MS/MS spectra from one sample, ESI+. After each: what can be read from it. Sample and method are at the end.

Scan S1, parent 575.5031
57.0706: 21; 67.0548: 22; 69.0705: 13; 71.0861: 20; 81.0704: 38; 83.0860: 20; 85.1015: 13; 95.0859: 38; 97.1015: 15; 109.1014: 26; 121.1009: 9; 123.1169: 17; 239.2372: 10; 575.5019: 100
Fragments: 109.1014 C8H13+, 95.0859 C7H11+, 81.0704 C6H9+, 71.0861 C5H11+, 67.0548 C5H7+, 57.0706 C4H9+. C37H67O4+; most likely C37H68O5 as [M+H-H2O]+. No structure assigned. Likely class: Glycerolipids. RT 7.4 min.

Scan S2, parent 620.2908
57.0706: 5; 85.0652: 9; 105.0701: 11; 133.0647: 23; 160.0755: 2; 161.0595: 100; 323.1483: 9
Peaks explained: 133.0647 C9H9O+, 105.0701 C8H9+. C28H46NO14+; most likely C28H42O14 as [M+NH4]+. No structure assigned. RT 7.0 min.

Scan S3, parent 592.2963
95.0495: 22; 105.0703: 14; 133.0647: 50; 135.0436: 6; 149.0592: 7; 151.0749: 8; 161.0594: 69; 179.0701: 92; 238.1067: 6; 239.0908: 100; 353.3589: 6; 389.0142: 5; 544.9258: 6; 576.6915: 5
Peaks explained: 239.0908 C12H15O5+, 133.0647 C9H9O+, 105.0703 C8H9+, 95.0495 C6H7O+. Composition C27H46NO13+; not identified further. RT 6.9 min.

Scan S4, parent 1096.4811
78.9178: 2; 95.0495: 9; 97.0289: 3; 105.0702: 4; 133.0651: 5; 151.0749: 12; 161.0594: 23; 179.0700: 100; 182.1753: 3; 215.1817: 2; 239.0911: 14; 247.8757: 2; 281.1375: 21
No annotation. RT 7.0 min.

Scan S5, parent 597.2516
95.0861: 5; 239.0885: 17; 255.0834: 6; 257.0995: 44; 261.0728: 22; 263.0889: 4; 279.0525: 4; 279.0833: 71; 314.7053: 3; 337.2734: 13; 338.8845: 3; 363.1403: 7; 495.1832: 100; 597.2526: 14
C27H42NaO13+; most likely C27H42O13 as [M+Na]+. No structure assigned. RT 6.9 min.

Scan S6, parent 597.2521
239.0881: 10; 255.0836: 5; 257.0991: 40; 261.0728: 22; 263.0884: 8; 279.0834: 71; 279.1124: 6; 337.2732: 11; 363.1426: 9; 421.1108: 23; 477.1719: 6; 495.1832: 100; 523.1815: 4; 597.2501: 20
C27H42NaO13+; most likely C27H42O13 as [M+Na]+. No structure assigned. Likely class: Prenol lipids. RT 6.9 min.

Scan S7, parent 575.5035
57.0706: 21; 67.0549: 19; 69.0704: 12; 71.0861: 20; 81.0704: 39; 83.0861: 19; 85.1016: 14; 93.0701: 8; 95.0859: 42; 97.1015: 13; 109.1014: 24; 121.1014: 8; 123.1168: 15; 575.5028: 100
C37H67O4+; most likely C37H68O5 as [M+H-H2O]+. No structure assigned. RT 7.4 min.

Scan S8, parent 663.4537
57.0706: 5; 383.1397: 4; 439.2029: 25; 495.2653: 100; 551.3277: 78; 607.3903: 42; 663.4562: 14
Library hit: Tris(2,4-di-tert-butylphenyl)phosphate; C42H63O4P; [M+H]+; CC(C)(C)c1ccc(OP(=O)(Oc2ccc(C(C)(C)C)cc2C(C)(C)C)Oc2ccc(C(C)(C)C)cc2C(C)(C)C)c(C(C)(C)C)c1. RT 7.4 min.

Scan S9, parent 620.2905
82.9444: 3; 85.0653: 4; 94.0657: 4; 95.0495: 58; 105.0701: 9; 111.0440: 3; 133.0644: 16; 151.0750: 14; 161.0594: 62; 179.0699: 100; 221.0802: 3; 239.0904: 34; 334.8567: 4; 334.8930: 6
C28H46NO14+; most likely C28H42O14 as [M+NH4]+. No structure assigned. Likely class: Prenol lipids. RT 6.9 min.

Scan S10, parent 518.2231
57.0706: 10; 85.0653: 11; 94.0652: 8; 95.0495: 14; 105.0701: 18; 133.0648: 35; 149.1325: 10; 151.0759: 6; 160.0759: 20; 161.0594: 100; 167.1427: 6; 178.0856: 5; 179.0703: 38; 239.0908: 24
Fragment formulas: 239.0908 C12H15O5+, 160.0759 C10H10NO+, 133.0648 C9H9O+. Composition C23H36NO12+; not identified further. RT 7.0 min.

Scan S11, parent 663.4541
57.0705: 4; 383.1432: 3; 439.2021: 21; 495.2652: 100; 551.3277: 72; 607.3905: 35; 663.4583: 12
Peaks explained: 607.3905 C38H56O4P+, 551.3277 C34H48O4P+, 495.2652 C30H40O4P+. [M+H]+ of Tris(2,4-di-tert-butylphenyl)phosphate (C42H63O4P); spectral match. CC(C)(C)c1ccc(OP(=O)(Oc2ccc(C(C)(C)C)cc2C(C)(C)C)Oc2ccc(C(C)(C)C)cc2C(C)(C)C)c(C(C)(C)C)c1. RT 7.4 min.

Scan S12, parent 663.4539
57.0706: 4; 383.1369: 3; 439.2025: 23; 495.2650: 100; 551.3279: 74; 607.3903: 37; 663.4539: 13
Fragments: 551.3279 C34H48O4P+, 495.2650 C30H40O4P+. [M+H]+, C42H63O4P, CC(C)(C)c1ccc(OP(=O)(Oc2ccc(C(C)(C)C)cc2C(C)(C)C)Oc2ccc(C(C)(C)C)cc2C(C)(C)C)c(C(C)(C)C)c1, Tris(2,4-di-tert-butylphenyl)phosphate [level 2]. RT 7.4 min.

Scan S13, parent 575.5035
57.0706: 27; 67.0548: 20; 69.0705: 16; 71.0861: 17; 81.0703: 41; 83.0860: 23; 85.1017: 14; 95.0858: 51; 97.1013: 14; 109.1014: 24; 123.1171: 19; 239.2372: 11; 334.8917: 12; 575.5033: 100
Fragments: 95.0858 C7H11+, 81.0703 C6H9+, 57.0706 C4H9+. C37H67O4+; most likely C37H68O5 as [M+H-H2O]+. No structure assigned. Likely class: Glycerolipids. RT 7.2 min.

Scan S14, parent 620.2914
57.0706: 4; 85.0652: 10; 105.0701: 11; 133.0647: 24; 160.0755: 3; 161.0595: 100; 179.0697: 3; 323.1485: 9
C28H46NO14+; most likely C28H42O14 as [M+NH4]+. No structure assigned. RT 7.0 min.

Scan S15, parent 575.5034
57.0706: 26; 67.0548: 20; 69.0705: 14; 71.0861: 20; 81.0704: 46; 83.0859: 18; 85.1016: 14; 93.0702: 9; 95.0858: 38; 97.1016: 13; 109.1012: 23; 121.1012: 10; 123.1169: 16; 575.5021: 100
Assigned ions: 109.1012 C8H13+, 95.0858 C7H11+, 81.0704 C6H9+, 57.0706 C4H9+. C37H67O4+; most likely C37H68O5 as [M+H-H2O]+. No structure assigned. RT 7.3 min.

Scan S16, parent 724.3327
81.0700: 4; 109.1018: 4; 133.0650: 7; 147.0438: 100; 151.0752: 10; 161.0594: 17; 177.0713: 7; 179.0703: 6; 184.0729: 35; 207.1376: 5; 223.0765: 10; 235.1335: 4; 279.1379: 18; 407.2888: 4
Not annotated. RT 7.3 min.

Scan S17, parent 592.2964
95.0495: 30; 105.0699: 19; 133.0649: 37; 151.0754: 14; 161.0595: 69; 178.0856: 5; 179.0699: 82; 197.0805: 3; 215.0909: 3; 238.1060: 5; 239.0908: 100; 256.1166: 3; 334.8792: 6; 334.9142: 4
Main product ions: 239.0908 C12H15O5+, 133.0649 C9H9O+. Composition C27H46NO13+; not identified further. RT 6.9 min.

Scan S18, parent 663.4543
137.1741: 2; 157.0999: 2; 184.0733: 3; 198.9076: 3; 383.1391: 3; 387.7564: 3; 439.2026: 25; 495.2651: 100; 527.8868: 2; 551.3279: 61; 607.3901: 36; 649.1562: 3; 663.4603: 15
Fragments: 607.3901 C38H56O4P+, 551.3279 C34H48O4P+, 495.2651 C30H40O4P+. [M+H]+, C42H63O4P, c1(C(C)(C)C)cc(C(C)(C)C)ccc1OP(=O)(Oc1ccc(C(C)(C)C)cc1C(C)(C)C)Oc1ccc(C(C)(C)C)cc1C(C)(C)C, Tris(2,4-di-tert-butylphenyl)phosphate [level 2]. RT 7.3 min.

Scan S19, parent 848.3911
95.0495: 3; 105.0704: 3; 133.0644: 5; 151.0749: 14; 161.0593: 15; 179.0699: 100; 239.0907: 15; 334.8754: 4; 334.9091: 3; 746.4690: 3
No annotation. RT 7.0 min.

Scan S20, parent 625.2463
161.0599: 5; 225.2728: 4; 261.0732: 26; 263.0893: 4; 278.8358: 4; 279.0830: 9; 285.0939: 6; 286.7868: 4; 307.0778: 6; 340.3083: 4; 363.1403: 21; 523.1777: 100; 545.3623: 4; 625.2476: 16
C28H42NaO14+; most likely C28H42O14 as [M+Na]+. No structure assigned. Likely class: Prenol lipids. RT 6.9 min.
Candidates for C28H42O14 [M+Na]+, with the chance of each: CC=C(C)C(=O)OC1C(OCC2=COC(OC(=O)CC(C)C)C3C2CC(O)C3(O)COC(C)=O)OC(CO)C(O)C1O (in silico) 0.10 | something else 0.90

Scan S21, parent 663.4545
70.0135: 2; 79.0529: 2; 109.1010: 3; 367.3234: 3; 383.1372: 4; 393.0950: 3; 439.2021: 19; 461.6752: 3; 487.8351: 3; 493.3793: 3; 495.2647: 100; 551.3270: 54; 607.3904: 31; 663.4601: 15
[M+H]+, C42H63O4P, CC(C)(C)c1ccc(OP(=O)(Oc2ccc(C(C)(C)C)cc2C(C)(C)C)Oc2ccc(C(C)(C)C)cc2C(C)(C)C)c(C(C)(C)C)c1, Tris(2,4-di-tert-butylphenyl)phosphate [level 2]. RT 7.3 min.

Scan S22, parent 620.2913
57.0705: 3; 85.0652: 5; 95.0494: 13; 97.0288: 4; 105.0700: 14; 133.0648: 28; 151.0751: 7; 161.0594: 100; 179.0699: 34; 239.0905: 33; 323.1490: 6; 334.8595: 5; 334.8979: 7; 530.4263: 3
C28H46NO14+; most likely C28H42O14 as [M+NH4]+. No structure assigned. Likely class: Prenol lipids. RT 7.0 min.

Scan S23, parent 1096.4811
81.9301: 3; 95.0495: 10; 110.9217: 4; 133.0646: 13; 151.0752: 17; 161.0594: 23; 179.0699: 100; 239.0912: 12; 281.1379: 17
No annotation. RT 7.0 min.

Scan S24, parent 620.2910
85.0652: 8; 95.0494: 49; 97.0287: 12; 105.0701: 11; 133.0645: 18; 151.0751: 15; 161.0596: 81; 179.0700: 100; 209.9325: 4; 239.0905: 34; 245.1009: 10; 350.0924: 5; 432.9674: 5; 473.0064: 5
C28H46NO14+; most likely C28H42O14 as [M+NH4]+. No structure assigned. RT 6.9 min.

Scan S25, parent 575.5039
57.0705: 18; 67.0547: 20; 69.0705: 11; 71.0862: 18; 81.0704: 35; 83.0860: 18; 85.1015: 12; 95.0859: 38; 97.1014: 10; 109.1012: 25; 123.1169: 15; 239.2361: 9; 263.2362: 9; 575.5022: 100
C37H67O4+; most likely C37H68O5 as [M+H-H2O]+. No structure assigned. Likely class: Glycerolipids. RT 7.3 min.

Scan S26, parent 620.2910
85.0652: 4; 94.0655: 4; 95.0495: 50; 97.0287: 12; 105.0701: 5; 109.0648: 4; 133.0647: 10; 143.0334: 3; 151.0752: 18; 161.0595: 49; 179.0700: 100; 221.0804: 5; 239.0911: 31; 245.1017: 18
Fragments: 245.1017 C11H17O6+, 239.0911 C12H15O5+, 151.0752 C9H11O2+, 133.0647 C9H9O+, 97.0287 C5H5O2+, 95.0495 C6H7O+. C28H46NO14+; most likely C28H42O14 as [M+NH4]+. No structure assigned. Likely class: Prenol lipids. RT 6.9 min.

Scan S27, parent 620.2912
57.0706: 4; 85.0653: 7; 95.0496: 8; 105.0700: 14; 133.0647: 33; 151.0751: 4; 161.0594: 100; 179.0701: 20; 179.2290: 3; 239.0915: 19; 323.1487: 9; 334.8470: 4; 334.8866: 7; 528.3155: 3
Fragment formulas: 239.0915 C12H15O5+, 133.0647 C9H9O+. C28H46NO14+; most likely C28H42O14 as [M+NH4]+. No structure assigned. RT 7.0 min.

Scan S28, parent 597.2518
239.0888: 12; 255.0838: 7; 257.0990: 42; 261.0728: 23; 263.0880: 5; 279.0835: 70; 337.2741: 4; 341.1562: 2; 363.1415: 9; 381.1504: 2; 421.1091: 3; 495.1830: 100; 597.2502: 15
Fragment formulas: 495.1830 C22H32NaO11+, 279.0835 C12H16NaO6+. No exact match. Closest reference: a known compound, CC(=O)OCC1(O)C(O)CC2C(COC3OC(CO)C(O)C(O)C3O)=COC(OC(=O)CC(C)C)C21 ([M+Na]+ 543.2048), shifted by +54.0470 (+C4H6). (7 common, 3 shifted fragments) Likely C27H42O13, observed as [M+Na]+. Treat the relationship as a lead only. RT 6.9 min.

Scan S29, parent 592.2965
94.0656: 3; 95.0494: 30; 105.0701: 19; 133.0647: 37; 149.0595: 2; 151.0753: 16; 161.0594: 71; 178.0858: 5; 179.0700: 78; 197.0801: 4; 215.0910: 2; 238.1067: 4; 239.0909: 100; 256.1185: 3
Fragments: 239.0909 C12H15O5+, 133.0647 C9H9O+, 105.0701 C8H9+, 95.0494 C6H7O+. Composition C27H46NO13+; not identified further. RT 6.9 min.

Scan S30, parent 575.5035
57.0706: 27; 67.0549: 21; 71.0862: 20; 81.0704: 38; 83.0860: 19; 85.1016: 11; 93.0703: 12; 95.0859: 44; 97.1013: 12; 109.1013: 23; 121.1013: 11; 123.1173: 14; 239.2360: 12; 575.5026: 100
C37H67O4+; most likely C37H68O5 as [M+H-H2O]+. No structure assigned. RT 7.3 min.

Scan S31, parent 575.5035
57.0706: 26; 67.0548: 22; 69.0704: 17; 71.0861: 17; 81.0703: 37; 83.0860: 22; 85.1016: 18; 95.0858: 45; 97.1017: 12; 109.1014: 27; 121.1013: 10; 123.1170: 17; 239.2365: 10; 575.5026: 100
C37H67O4+; most likely C37H68O5 as [M+H-H2O]+. No structure assigned. Likely class: Glycerolipids. RT 7.4 min.

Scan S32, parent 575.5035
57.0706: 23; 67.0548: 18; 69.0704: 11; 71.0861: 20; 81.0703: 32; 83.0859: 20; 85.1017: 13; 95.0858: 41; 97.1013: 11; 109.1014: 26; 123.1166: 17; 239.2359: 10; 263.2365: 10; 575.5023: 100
Fragments: 109.1014 C8H13+, 95.0858 C7H11+, 81.0703 C6H9+. C37H67O4+; most likely C37H68O5 as [M+H-H2O]+. No structure assigned. Likely class: Glycerolipids. RT 7.3 min.

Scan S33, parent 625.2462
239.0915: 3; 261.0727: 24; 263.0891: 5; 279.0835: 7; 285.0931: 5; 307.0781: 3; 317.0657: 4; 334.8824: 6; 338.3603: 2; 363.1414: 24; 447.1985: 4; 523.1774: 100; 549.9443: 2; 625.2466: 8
C28H42NaO14+; most likely C28H42O14 as [M+Na]+. No structure assigned. Likely class: Prenol lipids. RT 6.8 min.
Candidates for C28H42O14 [M+Na]+, with the chance of each: CC=C(C)C(=O)OC1C(OCC2=COC(OC(=O)CC(C)C)C3C2CC(O)C3(O)COC(C)=O)OC(CO)C(O)C1O (in silico) 0.10 | something else 0.90

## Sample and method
Organism or sample type: Viburnum dentatum
Mass spectrometer: Orbitrap Fusion
Material: leaf
Setting: botanical garden, adult live plants
Data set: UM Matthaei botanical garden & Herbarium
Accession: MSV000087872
